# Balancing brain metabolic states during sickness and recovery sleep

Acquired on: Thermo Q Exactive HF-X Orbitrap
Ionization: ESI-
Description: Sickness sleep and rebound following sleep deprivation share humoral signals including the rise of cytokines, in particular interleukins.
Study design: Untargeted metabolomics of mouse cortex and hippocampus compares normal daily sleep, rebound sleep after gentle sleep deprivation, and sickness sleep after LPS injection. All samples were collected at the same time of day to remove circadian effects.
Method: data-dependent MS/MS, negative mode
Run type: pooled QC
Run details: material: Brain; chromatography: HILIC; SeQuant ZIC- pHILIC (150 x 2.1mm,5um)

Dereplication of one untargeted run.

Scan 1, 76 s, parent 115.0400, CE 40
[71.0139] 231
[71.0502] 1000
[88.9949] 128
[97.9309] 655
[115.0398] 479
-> C5H7O3-; most likely C5H8O3 as [M-H]-. No structure assigned.
Assigned peaks: 115.0398 = precursor; 71.0502 = C4H7O-; 71.0139 = C3H3O2-
Structure candidates for C5H8O3 [M-H]-, most likely first: Levulinic acid, CC(=O)CCC(=O)O, p=21%; 3-Oxopentanoic acid, CCC(=O)CC(=O)O, p=6%; 5-oxopentanoate, O=CCCCC(=O)O, p=5%; none of these, p=68%

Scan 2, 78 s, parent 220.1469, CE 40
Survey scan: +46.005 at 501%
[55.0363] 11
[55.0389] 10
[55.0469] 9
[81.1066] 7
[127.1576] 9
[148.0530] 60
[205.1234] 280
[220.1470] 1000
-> Unknown.

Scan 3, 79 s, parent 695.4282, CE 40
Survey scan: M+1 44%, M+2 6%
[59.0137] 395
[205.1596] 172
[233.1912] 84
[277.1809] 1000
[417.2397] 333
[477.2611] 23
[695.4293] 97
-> Antioxidant 697, C40H60N2O8, [M-H]-, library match (level 2). SMILES CC(C)(C)c1cc(CCC(=O)OCCNC(=O)C(=O)NCCOC(=O)CCc2cc(C(C)(C)C)c(O)c(C(C)(C)C)c2)cc(C(C)(C)C)c1O.
Assigned peaks: 695.4293 = precursor; 477.2611 = C25H37N2O7-; 417.2397 = C23H33N2O5-; 277.1809 = C17H25O3- (piece *OC(=O)CCc1cc(C(C)(C)C)c(O)c(C(C)(C)C)c1); 233.1912 = C16H25O- (piece *CCc1cc(C(C)(C)C)c(O)c(C(C)(C)C)c1); 205.1596 = C14H21O- (piece *c1cc(C(C)(C)C)c(O)c(C(C)(C)C)c1); 59.0137 = C2H3O2- acetate or sugar cross-ring ion

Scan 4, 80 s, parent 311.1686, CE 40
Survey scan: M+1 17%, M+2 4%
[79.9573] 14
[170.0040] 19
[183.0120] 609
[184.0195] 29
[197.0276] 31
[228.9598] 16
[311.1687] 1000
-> C17H27O3S-; most likely C17H28O3S as [M-H]-. No structure assigned. Class: Benzene and substituted derivatives.
Assigned peaks: 311.1687 = precursor; 197.0276 = C9H9O3S-; 183.0120 = C8H7O3S-
Structure candidates for C17H28O3S [M-H]-, most likely first: 4-undecan-3-ylbenzenesulfonic acid, CCCCCCCCC(CC)c1ccc(S(=O)(=O)O)cc1, p=13%; 4-undecan-6-ylbenzenesulfonic acid, CCCCCC(CCCCC)c1ccc(S(=O)(=O)O)cc1, p=11%; C11-LAS, CCCCCCC(CCCC)c1ccc(S(=O)(=O)O)cc1, p=7%; 4-undecan-2-ylbenzenesulfonic acid, CCCCCCCCCC(C)c1ccc(S(=O)(=O)O)cc1, p=7%; none of these, p=62%

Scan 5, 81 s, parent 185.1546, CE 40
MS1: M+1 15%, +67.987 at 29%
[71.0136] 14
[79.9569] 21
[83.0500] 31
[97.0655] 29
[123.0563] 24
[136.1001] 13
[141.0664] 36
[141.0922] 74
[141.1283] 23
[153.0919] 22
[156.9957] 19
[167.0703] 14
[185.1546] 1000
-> C11H21O2-; most likely C11H22O2 as [M-H]-. No structure assigned.
Assigned peaks: 185.1546 = precursor; 141.1283 = C9H17O-; 141.0922 = C8H13O2-; 97.0655 = C6H9O-; 83.0500 = C5H7O-; 71.0136 = C3H3O2-

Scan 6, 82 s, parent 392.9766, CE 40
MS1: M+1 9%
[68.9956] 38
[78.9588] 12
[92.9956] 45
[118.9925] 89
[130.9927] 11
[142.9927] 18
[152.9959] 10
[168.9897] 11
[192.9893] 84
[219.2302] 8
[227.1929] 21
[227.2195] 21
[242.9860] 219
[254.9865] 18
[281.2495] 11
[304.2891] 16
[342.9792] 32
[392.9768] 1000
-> Unknown.

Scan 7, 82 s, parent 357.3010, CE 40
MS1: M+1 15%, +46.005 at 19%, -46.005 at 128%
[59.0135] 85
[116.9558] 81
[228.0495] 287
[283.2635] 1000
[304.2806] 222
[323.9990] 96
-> Composition C21H41O4-; not identified further.
Assigned peaks: 283.2635 = C18H35O2-; 59.0135 = C2H3O2-

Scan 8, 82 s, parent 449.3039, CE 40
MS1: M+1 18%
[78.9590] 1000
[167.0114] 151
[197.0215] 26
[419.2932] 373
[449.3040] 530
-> C23H46O6P-; most likely C23H47O6P as [M-H]-. No structure assigned.
Assigned peaks: 449.3040 = precursor; 419.2932 = C22H44O5P-; 167.0114 = C4H8O5P-; 78.9590 = O3P-
Structure candidates for C23H47O6P [M-H]-, most likely first: CCCCCCCCCCCCCCCCCCOP1(=O)OCC(CO)(CO)CO1 (in silico), p=10%; none of these, p=90%

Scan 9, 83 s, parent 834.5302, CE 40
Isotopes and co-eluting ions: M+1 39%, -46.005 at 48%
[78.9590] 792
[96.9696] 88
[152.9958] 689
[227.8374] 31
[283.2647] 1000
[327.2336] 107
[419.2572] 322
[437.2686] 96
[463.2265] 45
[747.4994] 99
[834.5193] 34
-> Head-group and chain ions give phosphatidylserine: PS 18:0_22:6, C46H78NO10P, [M-H]-.
Assigned peaks: 834.5193 = precursor; 463.2265 = C25H36O6P-; 437.2686 = C28H37O4-; 419.2572 = C21H40O6P-; 327.2336 = C22H31O2-; 283.2647 = C18H35O2-; 152.9958 = C3H6O5P-; 96.9696 = H2O4P-; 78.9590 = O3P-

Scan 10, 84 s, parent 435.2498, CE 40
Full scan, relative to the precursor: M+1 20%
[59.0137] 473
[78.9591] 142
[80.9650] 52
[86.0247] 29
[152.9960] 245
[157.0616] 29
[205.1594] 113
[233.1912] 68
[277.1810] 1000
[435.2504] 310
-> C23H35N2O6-; most likely C23H36N2O6 as [M-H]-. No structure assigned. Class: Carboxylic acids and derivatives.
Assigned peaks: 435.2504 = precursor; 277.1810 = C17H25O3-; 233.1912 = C16H25O-; 205.1594 = C14H21O-; 59.0137 = C2H3O2-
Structure candidates for C23H36N2O6 [M-H]-, most likely first: CC(C)(C)c1cc(CCC(=O)OCCNC(=O)C(=O)NCCO)cc(C(C)(C)C)c1O (in silico), p=22%; none of these, p=78%

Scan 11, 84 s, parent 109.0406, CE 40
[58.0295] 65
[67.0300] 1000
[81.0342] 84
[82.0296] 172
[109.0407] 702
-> C5H5N2O-; most likely C5H6N2O as [M-H]-. No structure assigned.
Assigned peaks: 109.0407 = precursor; 82.0296 = C4H4NO-; 67.0300 = C3H3N2-
Structure candidates for C5H6N2O [M-H]-, most likely first: N-[(Z)-2-cyanoethenyl]acetamide, CC(=O)NC=CC#N, p=31%; N-(1-cyanoethenyl)acetamide, C=C(C#N)NC(C)=O, p=12%; 1-Acetylimidazole, CC(=O)n1ccnc1, p=4%; none of these, p=53%

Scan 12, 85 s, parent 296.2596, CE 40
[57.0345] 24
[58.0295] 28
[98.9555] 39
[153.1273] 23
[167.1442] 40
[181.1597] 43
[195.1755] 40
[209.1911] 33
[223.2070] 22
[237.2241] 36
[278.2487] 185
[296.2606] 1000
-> C18H34NO2-; most likely C18H35NO2 as [M-H]-. No structure assigned.
Assigned peaks: 296.2606 = precursor; 278.2487 = C18H32NO-; 223.2070 = C15H27O-; 209.1911 = C14H25O-; 195.1755 = C13H23O-; 181.1597 = C12H21O-; 167.1442 = C11H19O-; 58.0295 = C2H4NO-; 57.0345 = C3H5O-

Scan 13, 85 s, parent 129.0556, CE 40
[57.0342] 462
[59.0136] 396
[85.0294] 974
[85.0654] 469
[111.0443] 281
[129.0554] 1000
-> Composition C6H9O3-; not identified further.
Assigned peaks: 129.0554 = precursor; 111.0443 = C6H7O2-; 85.0654 = C5H9O-; 85.0294 = C4H5O2-; 59.0136 = C2H3O2-; 57.0342 = C3H5O-

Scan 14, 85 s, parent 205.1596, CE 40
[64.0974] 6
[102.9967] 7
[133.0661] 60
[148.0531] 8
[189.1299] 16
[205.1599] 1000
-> C14H21O-; most likely C14H22O as [M-H]-. No structure assigned.
Assigned peaks: 205.1599 = precursor; 133.0661 = C9H9O-
Structure candidates for C14H22O [M-H]-, most likely first: 4-(1,1,3,3-Tetramethylbutyl)phenol, CC(C)(C)CC(C)(C)c1ccc(O)cc1, p=16%; Phenol, 2-(1,1,3,3-tetramethylbutyl)-, CC(C)(C)CC(C)(C)c1ccccc1O, p=6%; 4-(2,5-dimethylhexan-2-yl)phenol, CC(C)CCC(C)(C)c1ccc(O)cc1, p=5%; 4-(2-methylheptan-2-yl)phenol, CCCCCC(C)(C)c1ccc(O)cc1, p=5%; none of these, p=68%

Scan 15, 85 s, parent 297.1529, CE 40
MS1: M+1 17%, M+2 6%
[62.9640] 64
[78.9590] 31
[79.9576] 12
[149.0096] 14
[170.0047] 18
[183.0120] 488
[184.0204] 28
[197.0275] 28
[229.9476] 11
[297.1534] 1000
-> C16H25O3S-; most likely C16H26O3S as [M-H]-. No structure assigned. Class: Benzene and substituted derivatives.
Assigned peaks: 297.1534 = precursor; 197.0275 = C9H9O3S-; 183.0120 = C8H7O3S-
Structure candidates for C16H26O3S [M-H]-, most likely first: 4-decan-3-ylbenzenesulfonic acid, CCCCCCCC(CC)c1ccc(S(=O)(=O)O)cc1, p=19%; 4-decan-2-ylbenzenesulfonic acid, CCCCCCCCC(C)c1ccc(S(=O)(=O)O)cc1, p=7%; 4-decylbenzenesulfonic acid, CCCCCCCCCCc1ccc(S(=O)(=O)O)cc1, p=5%; 4-decan-5-ylbenzenesulfonic acid, CCCCCC(CCCC)c1ccc(S(=O)(=O)O)cc1, p=4%; C10-LAS, CCCCCCC(CCC)c1ccc(S(=O)(=O)O)cc1, p=4%; none of these, p=61%

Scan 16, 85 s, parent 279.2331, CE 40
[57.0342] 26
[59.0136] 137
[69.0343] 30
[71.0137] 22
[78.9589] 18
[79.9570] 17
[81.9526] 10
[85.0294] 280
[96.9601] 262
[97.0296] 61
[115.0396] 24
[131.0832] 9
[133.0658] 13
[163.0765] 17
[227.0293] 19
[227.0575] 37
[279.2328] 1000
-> Composition C18H31O2-; not identified further. Class: Fatty Acyls. Possibly formed in the source.
Assigned peaks: 279.2328 = precursor; 133.0658 = C9H9O-; 97.0296 = C5H5O2-; 85.0294 = C4H5O2-; 71.0137 = C3H3O2-; 69.0343 = C4H5O-; 59.0136 = C2H3O2-; 57.0342 = C3H5O-

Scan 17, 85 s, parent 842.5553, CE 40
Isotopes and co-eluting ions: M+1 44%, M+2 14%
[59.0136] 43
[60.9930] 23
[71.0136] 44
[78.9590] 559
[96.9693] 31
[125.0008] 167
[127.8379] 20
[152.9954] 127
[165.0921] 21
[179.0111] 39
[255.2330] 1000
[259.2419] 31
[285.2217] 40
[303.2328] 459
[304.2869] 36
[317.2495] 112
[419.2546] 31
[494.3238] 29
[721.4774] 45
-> Not annotated.

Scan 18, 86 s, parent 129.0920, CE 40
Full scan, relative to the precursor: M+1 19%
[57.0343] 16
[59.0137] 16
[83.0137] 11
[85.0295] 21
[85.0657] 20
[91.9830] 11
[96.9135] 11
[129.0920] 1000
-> C7H13O2-; most likely C7H14O2 as [M-H]-. No structure assigned. Class: Fatty Acyls.
Assigned peaks: 129.0920 = precursor; 85.0657 = C5H9O-; 85.0295 = C4H5O2-; 59.0137 = C2H3O2-; 57.0343 = C3H5O-
Structure candidates for C7H14O2 [M-H]-, most likely first: 2,2-Dimethylpentanoic acid, CCCC(C)(C)C(=O)O, p=16%; 2-Ethyl-2-methylbutanoic acid, CCC(C)(CC)C(=O)O, p=9%; 3,4-dimethyl valeric acid, CC(C)C(C)CC(=O)O, p=7%; CCCC(C)CC(=O)O, p=5%; 2,2,3-trimethylbutanoic acid, CC(C)C(C)(C)C(=O)O, p=5%; none of these, p=58%

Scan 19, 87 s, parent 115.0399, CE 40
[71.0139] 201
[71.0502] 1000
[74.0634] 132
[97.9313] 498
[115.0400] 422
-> C5H7O3-; most likely C5H8O3 as [M-H]-. No structure assigned.
Assigned peaks: 115.0400 = precursor; 71.0502 = C4H7O-; 71.0139 = C3H3O2-
Structure candidates for C5H8O3 [M-H]-, most likely first: Levulinic acid, CC(=O)CCC(=O)O, p=21%; 3-Oxopentanoic acid, CCC(=O)CC(=O)O, p=6%; 5-oxopentanoate, O=CCCCC(=O)O, p=5%; none of these, p=68%

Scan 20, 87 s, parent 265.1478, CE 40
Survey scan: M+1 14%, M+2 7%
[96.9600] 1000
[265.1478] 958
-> C12H25O4S-; most likely C12H26O4S as [M-H]-. No structure assigned. Class: Organic sulfuric acids and derivatives.
Assigned peaks: 265.1478 = precursor; 96.9600 = HO4S-
Structure candidates for C12H26O4S [M-H]-, most likely first: Dodecyl sulfate, CCCCCCCCCCCCOS(=O)(=O)O, p=30%; 10-methylundecyl hydrogen sulfate, CC(C)CCCCCCCCCOS(=O)(=O)O, p=5%; 2-methylundecyl hydrogen sulfate, CCCCCCCCCC(C)COS(=O)(=O)O, p=4%; 4-methylundecyl hydrogen sulfate, CCCCCCCC(C)CCCOS(=O)(=O)O, p=4%; none of these, p=57%
